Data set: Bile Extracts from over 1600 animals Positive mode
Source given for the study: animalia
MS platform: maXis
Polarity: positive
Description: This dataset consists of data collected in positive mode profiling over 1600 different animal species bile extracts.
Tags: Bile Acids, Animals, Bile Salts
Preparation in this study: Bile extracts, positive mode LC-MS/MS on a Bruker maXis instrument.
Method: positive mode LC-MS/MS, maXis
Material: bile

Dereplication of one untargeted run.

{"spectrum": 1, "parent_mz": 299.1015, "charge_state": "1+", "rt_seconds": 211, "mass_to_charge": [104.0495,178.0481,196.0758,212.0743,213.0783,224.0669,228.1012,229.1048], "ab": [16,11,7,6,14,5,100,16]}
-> C16H15N2O4+; most likely C16H14N2O4 as [M+H]+. No structure assigned. Class: Azolidines. Confidence 0.92.
Possible structures for C16H14N2O4 [M+H]+ (probability): 0.14 COc1cc(C2(c3ccccc3)NC(=O)NC2=O)ccc1O; 0.14 COc1ccc(C2(c3ccccc3)NC(=O)NC2=O)cc1O; 0.72 none of these
Peak assignments: m/z 228.1012 C14H14NO2+ loss of C2HNO2; m/z 196.0758 C13H10NO+; m/z 178.0481 C9H8NO3+; m/z 104.0495 C7H6N+

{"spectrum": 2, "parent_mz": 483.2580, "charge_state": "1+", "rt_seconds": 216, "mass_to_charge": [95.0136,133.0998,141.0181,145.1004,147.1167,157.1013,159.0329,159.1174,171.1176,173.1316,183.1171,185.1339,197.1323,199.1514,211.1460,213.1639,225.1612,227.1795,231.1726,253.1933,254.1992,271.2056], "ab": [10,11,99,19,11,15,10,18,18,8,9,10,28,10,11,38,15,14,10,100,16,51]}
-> C25H39O9+; most likely C25H38O9 as [M+H]+. No structure assigned. Class: Steroids and steroid derivatives. Confidence 0.93.
Possible structures for C25H38O9 [M+H]+ (probability): 0.50 11-beta-hydroxyandrosterone-3-glucuronide, CC12CC(O)C3C(CCC4CC(OC5OC(C(=O)O)C(O)C(O)C5O)CCC43C)C1CCC2=O; 0.50 none of these
Peak assignments: m/z 271.2056 C19H27O+; m/z 253.1933 C19H25+; m/z 231.1726 C16H23O+; m/z 227.1795 C17H23+; m/z 225.1612 C17H21+; m/z 213.1639 C16H21+; m/z 211.1460 C16H19+; m/z 197.1323 C15H17+; m/z 185.1339 C14H17+; m/z 183.1171 C14H15+; m/z 173.1316 C13H17+; m/z 171.1176 C13H15+; m/z 159.1174 C12H15+; m/z 157.1013 C12H13+; m/z 147.1167 C11H15+; m/z 145.1004 C11H13+; m/z 141.0181 C6H5O4+; m/z 133.0998 C10H13+; m/z 95.0136 C5H3O2+

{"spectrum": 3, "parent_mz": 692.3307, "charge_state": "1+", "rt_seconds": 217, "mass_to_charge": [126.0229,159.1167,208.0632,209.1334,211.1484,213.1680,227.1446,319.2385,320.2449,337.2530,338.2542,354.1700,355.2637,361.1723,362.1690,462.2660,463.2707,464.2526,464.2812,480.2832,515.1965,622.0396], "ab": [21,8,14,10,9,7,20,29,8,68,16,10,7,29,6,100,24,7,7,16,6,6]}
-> C32H54NO13S+; most likely C32H53NO13S as [M+H]+. No structure assigned. Class: Steroids and steroid derivatives. Confidence 0.93.
Possible structures for C32H53NO13S [M+H]+ (probability): 0.17 CC(CCC(=O)NCCS(=O)(=O)O)C1CCC2C3C(O)CC4CC(OC5OC(C(=O)O)C(O)C(O)C5O)CCC4(C)C3CC(O)C12C (in silico); 0.83 none of these
Peak assignments: m/z 515.1965 C24H35O10S+; m/z 480.2832 C22H42NO10+; m/z 464.2526 C21H38NO10+; m/z 320.2449 C16H34NO5+; m/z 319.2385 C24H31+; m/z 213.1680 C13H25S+; m/z 211.1484 C16H19+; m/z 209.1334 C16H17+; m/z 208.0632 C7H14NO4S+; m/z 159.1167 C12H15+; m/z 126.0229 C2H8NO3S+

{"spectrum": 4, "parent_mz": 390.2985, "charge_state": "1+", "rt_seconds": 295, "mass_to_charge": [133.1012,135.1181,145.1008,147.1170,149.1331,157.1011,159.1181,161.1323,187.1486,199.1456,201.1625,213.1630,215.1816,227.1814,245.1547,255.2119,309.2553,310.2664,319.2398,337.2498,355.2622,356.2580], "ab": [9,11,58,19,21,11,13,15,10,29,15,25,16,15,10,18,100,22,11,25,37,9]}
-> The ion is C24H40NO3+. Class: Steroids and steroid derivatives. Confidence 0.98.
Peak assignments: m/z 356.2580 C23H34NO2+ loss of CH6O; m/z 355.2622 C24H35O2+ loss of H2O + NH3; m/z 337.2498 C24H33O+ loss of 2 H2O + NH3; m/z 319.2398 C24H31+ loss of H9NO3; m/z 309.2553 C23H33+ loss of CH7NO3; m/z 255.2119 C19H27+; m/z 245.1547 C16H21O2+; m/z 213.1630 C16H21+; m/z 201.1625 C15H21+; m/z 187.1486 C14H19+; m/z 161.1323 C12H17+; m/z 159.1181 C12H15+; m/z 157.1011 C12H13+; m/z 149.1331 C11H17+; m/z 147.1170 C11H15+; m/z 145.1008 C11H13+; m/z 135.1181 C10H15+; m/z 133.1012 C10H13+

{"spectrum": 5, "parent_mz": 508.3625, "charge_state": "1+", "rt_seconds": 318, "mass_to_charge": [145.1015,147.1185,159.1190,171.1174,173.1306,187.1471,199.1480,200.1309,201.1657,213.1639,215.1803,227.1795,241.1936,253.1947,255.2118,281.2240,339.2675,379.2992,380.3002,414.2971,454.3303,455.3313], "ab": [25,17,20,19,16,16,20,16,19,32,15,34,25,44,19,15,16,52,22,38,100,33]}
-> The ion is C29H50NO6+. Class: Steroids and steroid derivatives. Confidence 1.00.
Peak assignments: m/z 454.3303 C29H44NO3+ loss of 3 H2O; m/z 379.2992 C27H39O+; m/z 255.2118 C19H27+; m/z 253.1947 C19H25+; m/z 241.1936 C18H25+; m/z 227.1795 C17H23+; m/z 215.1803 C16H23+; m/z 213.1639 C16H21+; m/z 199.1480 C15H19+; m/z 187.1471 C14H19+; m/z 173.1306 C13H17+; m/z 171.1174 C13H15+; m/z 145.1015 C11H13+

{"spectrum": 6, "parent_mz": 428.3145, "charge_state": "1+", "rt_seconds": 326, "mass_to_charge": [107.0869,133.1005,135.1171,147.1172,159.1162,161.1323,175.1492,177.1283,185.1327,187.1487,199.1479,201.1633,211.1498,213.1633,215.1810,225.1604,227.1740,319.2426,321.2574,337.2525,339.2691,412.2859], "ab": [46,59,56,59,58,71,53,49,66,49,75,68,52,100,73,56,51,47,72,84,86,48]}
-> Level 4: C27H42NO3+.
Peak assignments: m/z 412.2859 C26H38NO3+ loss of CH4; m/z 339.2691 C24H35O+ loss of C3H7NO2; m/z 337.2525 C24H33O+ loss of C3H9NO2; m/z 321.2574 C24H33+; m/z 319.2426 C24H31+; m/z 215.1810 C16H23+; m/z 213.1633 C16H21+; m/z 211.1498 C16H19+; m/z 201.1633 C15H21+; m/z 199.1479 C15H19+; m/z 187.1487 C14H19+; m/z 185.1327 C14H17+; m/z 177.1283 C12H17O+; m/z 175.1492 C13H19+; m/z 161.1323 C12H17+; m/z 159.1162 C12H15+; m/z 147.1172 C11H15+; m/z 135.1171 C10H15+; m/z 133.1005 C10H13+; m/z 107.0869 C8H11+

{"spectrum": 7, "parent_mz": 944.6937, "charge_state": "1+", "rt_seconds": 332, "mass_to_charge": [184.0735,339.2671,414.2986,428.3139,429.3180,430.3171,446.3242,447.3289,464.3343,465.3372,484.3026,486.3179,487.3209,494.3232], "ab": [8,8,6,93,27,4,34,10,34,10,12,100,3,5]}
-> The ion is C54H94N3O10+. Another ion of the same compound would help confirm this. Confidence 0.92.
Peak assignments: m/z 339.2671 C24H35O+

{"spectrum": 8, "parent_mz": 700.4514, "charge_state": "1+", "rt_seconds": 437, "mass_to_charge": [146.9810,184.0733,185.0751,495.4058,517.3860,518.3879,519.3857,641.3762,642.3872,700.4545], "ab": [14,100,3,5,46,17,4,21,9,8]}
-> The ion is C35H68NNaO9P+. Class: Glycerophospholipids. Confidence 0.98.
Peak assignments: m/z 700.4545 C35H68NNaO9P+ precursor; m/z 641.3762 C32H59NaO9P+ loss of C3H9N; m/z 146.9810 C2H5NaO4P+

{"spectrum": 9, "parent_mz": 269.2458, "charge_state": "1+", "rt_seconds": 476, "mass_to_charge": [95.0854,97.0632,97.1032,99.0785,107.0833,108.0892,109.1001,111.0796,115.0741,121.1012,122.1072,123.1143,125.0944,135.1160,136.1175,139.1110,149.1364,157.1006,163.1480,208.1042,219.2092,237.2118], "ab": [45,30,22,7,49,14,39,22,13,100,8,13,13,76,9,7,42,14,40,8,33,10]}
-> The ion is C17H33O2+. Confidence 1.00.
Peak assignments: m/z 219.2092 C16H27+ loss of CH6O2; m/z 139.1110 C9H15O+; m/z 135.1160 C10H15+; m/z 125.0944 C8H13O+; m/z 121.1012 C9H13+; m/z 115.0741 C6H11O2+; m/z 111.0796 C7H11O+; m/z 109.1001 C8H13+; m/z 97.0632 C6H9O+; m/z 95.0854 C7H11+

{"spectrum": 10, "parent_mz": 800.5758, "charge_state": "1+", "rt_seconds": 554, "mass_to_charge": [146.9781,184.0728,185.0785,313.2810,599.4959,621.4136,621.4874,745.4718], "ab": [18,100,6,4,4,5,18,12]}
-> C44H83NO9P+; most likely C44H82NO9P as [M+H]+. No structure assigned. Confidence 0.91.
Peak assignments: m/z 621.4136 C32H62O9P+

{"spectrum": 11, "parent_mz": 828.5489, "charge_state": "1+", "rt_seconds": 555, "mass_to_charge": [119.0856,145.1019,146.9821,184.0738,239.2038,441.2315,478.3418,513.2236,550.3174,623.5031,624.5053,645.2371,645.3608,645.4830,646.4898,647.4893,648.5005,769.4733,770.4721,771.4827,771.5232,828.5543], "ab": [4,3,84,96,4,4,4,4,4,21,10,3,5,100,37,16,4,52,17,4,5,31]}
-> The ion is C46H80NNaO8P+. Class: Glycerophospholipids. Confidence 0.98.
Peak assignments: m/z 828.5543 C46H80NNaO8P+ precursor; m/z 771.5232 C44H77NaO7P+ loss of C2H3NO; m/z 770.4721 C42H70NNaO8P+ loss of C4H10; m/z 769.4733 C43H71NaO8P+ loss of C3H9N; m/z 146.9821 C2H5NaO4P+

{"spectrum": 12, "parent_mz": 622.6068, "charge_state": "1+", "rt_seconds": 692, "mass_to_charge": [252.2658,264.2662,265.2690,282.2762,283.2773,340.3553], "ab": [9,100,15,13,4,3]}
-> C40H80NO3+; most likely C40H79NO3 as [M+H]+. No structure assigned. Class: Sphingolipids. Confidence 0.97.
Peak assignments: m/z 282.2762 C18H36NO+; m/z 264.2662 C18H34N+; m/z 252.2658 C17H34N+
